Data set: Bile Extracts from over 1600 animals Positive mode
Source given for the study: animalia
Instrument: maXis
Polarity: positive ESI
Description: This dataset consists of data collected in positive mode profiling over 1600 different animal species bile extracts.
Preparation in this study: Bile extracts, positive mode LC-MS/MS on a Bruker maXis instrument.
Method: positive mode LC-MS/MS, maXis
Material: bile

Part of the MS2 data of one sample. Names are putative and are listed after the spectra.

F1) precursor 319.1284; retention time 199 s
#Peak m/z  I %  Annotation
162.0526  4.2
168.0841  3.3
197.0754  4.9
198.0862  6.1
200.1034  4.5
209.1102  3.8
210.0939  4.3  C14H12NO+
211.0986  3.3
212.0935  4.7  C10H14NO4+
213.1019  29.2  C13H13N2O+
214.1039  3.8
225.0673  5.2  C13H9N2O2+
226.0228  3.4
226.0739  34.7  C10H12NO5+
227.0830  8.5  C13H11N2O2+
227.1198  9.8  C14H15N2O+
228.0691  3.2
228.1046  6.1  C14H14NO2+
229.0950  16.3
240.0901  17.9
241.0968  100.0  C14H13N2O2+
242.1008  20.3
255.1140  22.2  C15H15N2O2+
256.0963  34.4  C15H14NO3+
257.0965  8.6
268.0934  3.1
283.1078  20.4  C16H15N2O3+
284.1055  7.3
F2) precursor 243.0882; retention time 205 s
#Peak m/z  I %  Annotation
104.0517  4.5
118.0667  4.1  C8H8N+
130.0524  4.7
130.0719  6.6
131.0861  5.3
135.0876  4.7
144.0827  5.6
145.0771  22.4  C9H9N2+
159.0754  4.4
170.0774  8.5
170.9846  4.4
172.0882  79.6  C10H10N3+
173.0911  26.1
190.1079  4.1
198.0191  5.3
198.0673  27.8  C11H8N3O+
199.0772  9.5
200.0872  12.8
216.0246  6.9
216.0800  100.0  C11H10N3O2+
217.0819  9.8
229.1022  6.1
243.0856  63.6
F3) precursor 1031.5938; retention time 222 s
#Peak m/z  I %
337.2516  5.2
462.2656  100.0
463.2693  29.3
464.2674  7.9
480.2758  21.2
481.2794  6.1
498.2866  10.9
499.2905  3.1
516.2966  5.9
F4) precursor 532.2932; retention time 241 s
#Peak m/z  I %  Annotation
126.0246  45.7
145.1026  20.2  C11H13+
148.0073  40.7  C4H6NO3S+
159.1167  18.7  C12H15+
161.1369  19.8  C9H21S+
183.1222  17.0  C11H19S+
187.1505  17.9
196.0299  41.2  C5H10NO5S+
199.1501  28.0  C15H19+
208.0652  27.1  C7H14NO4S+
209.1328  19.2  C16H17+
213.1631  24.1  C16H21+
225.1648  20.4  C17H21+
227.1346  24.0
241.1579  18.5  C17H21O+
253.1954  78.9  C19H25+
255.2120  100.0  C19H27+
271.2043  52.8  C19H27O+
272.2112  16.8
293.2201  23.9
317.2292  35.0
335.2395  69.1
336.2476  19.7
337.2493  20.4
353.2481  30.3  C24H33O2+
411.2499  17.1
460.2441  50.0
478.2571  22.7
F5) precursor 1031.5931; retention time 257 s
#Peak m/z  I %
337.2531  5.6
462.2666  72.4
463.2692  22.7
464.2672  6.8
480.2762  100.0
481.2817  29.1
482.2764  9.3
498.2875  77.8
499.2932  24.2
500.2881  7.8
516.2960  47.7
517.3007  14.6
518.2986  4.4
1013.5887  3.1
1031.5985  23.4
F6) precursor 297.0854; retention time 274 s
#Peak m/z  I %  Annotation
239.0581  4.5
259.0701  7.5
264.0526  12.3
265.0526  3.4
279.0748  100.0  C14H10F3N2O+
280.0782  18.7
297.0864  15.6  C14H12F3N2O2+ (precursor)
F7) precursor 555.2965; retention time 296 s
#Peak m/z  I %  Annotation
253.1871  3.1
255.2108  3.6
355.2597  4.3  C22H36NaO2+
439.3191  30.8  C24H48NaO3S+
440.3129  10.2
457.3263  100.0  C27H46NaO4+
458.3344  35.5
459.3358  6.7
475.3378  35.7  C27H48NaO5+
476.3410  15.0
477.3479  4.4
493.3535  4.8
504.2984  5.0
505.3193  3.4
534.2154  3.3
F8) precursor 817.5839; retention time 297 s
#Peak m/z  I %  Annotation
213.1645  5.0  C16H21+
245.1587  5.8
337.2490  7.2
355.2611  100.0  C24H35O2+
356.2665  26.9
357.2743  4.1
373.1914  3.9
373.2718  61.8  C24H37O3+
374.2743  17.1
F9) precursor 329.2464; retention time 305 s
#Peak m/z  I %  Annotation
105.0742  22.4
107.0886  26.6
109.1049  11.4
111.0857  12.3
119.0889  14.6
121.1031  20.6  C9H13+
131.0861  16.6  C10H11+
133.1034  21.6  C10H13+
135.1206  15.0
145.1049  33.0
147.1187  38.1  C11H15+
149.1378  10.3
159.1171  32.3  C12H15+
161.1341  35.9  C12H17+
163.1558  16.2
171.1202  8.3
173.1342  46.1  C13H17+
174.1369  10.8
175.1498  21.0  C13H19+
187.1435  29.5
199.1466  9.5
201.1709  12.3
215.1801  11.2  C16H23+
219.1411  8.3  C14H19O2+
253.1940  12.0  C19H25+
255.2121  100.0  C19H27+
256.2117  26.2
329.2417  12.4
F10) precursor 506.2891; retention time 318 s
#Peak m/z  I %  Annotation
148.0063  100.0
488.2795  46.7  C26H43NNaO4S+
489.2766  14.8
490.2763  4.0
F11) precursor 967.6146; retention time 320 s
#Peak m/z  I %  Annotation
126.0224  7.6  C2H8NO3S+
208.0680  5.4
209.0717  3.5
299.0524  3.8
323.2801  5.5  C21H39S+
341.2792  6.6  C19H37N2O3+
342.2793  3.7
466.1564  3.4
466.2976  100.0
467.3002  30.6
468.2925  10.2
482.2853  3.4
482.3095  3.8
528.2744  4.0
F12) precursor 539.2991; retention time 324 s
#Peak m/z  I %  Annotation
441.3338  100.0  C27H46NaO3+
442.3367  25.2
443.3449  4.0
459.3451  15.1  C27H48NaO4+
460.3467  4.9

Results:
F1 (319.1284): Ion C16H19N2O5+, likely [M+H]+ of C16H18N2O5; structure open.
Ranked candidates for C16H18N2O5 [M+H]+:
- C=CC1=C(C)C(O)(C=C2NC(=O)C(CCC(=O)O)=C2C)NC1=O 0.10
- C=CC1=C(C)C(=O)NC1(O)C=C1NC(=O)C(CCC(=O)O)=C1C 0.08
- C=CC1=C(C)C(=O)NC1=CC1(O)NC(=O)C(CCC(=O)O)=C1C 0.05
- something else 0.77
F2 (243.0882): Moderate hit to lumichrome, Cc1cc2nc3[nH]c(=O)[nH]c(=O)c3nc2cc1C; C12H10N4O2 as [M+H]+. The formula is firmer than the structure.
F3 (1031.5938): The ion is C52H91N2O14S2+. Confidence 1.00.
Ranked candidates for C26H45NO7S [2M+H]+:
- Taurocholic acid, CC(CCC(=O)NCCS(=O)(=O)O)C1CCC2C3C(O)CC4CC(O)CCC4(C)C3CC(O)C12C 0.30
- CC1CC(O)CC2CC(O)C3C(CC(O)C4(C)C(C(C)CCC(=O)NCCS(=O)(=O)O)CCC34)C12 0.03
- something else 0.67
F4 (532.2932): Ion C26H46NO8S+, likely [M+H]+ of C26H45NO8S; structure open.
F5 (1031.5931): The ion is C52H91N2O14S2+. Class: Steroids and steroid derivatives. Confidence 0.94.
F6 (297.0854): Level 2: Flunixin | C14H11F3N2O2 | [M+H]+ | n1cccc(C(=O)O)c1Nc1cccc(C(F)(F)F)c1C
F7 (555.2965): Ion C27H48NaO8S+, likely [M+Na]+ of C27H48O8S; structure open.
Ranked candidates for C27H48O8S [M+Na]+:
- CC(CO)C(CCC(C)C1CCC2C3C(O)CC4CC(O)CCC4(C)C3CC(O)C12C)OS(=O)(=O)O (in silico) 0.07
- CC(CCCC(CO)CO)C1CCC2C3C(O)CC4CC(OS(=O)(=O)O)CCC4(C)C3CC(O)C12C 0.03
- something else 0.90
F8 (817.5839): The ion is C48H81O10+.
Ranked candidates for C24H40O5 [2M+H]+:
- cholic acid, CC(CCC(=O)O)C1CCC2C3C(O)CC4CC(O)CCC4(C)C3CC(O)C12C 0.30
- something else 0.70
F9 (329.2464): The ion is C22H33O2+.
F10 (506.2891): Taurolithocholic acid, C26H45NO5S, [M+Na]+, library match (level 2). SMILES CC(CCC(=O)NCCS(=O)(=O)O)C1CCC2C3CCC4CC(O)CCC4(C)C3CCC12C Could also be CC(CCC(=O)NCCS(=O)(=O)O)C1CCC2C3CCC4CCCCC4(C)C3CC(O)C12C.
F11 (967.6146): The ion is C52H91N2O10S2+. Class: Steroids and steroid derivatives.
F12 (539.2991): Ion C27H48NaO7S+, likely [M+Na]+ of C27H48O7S; structure open.
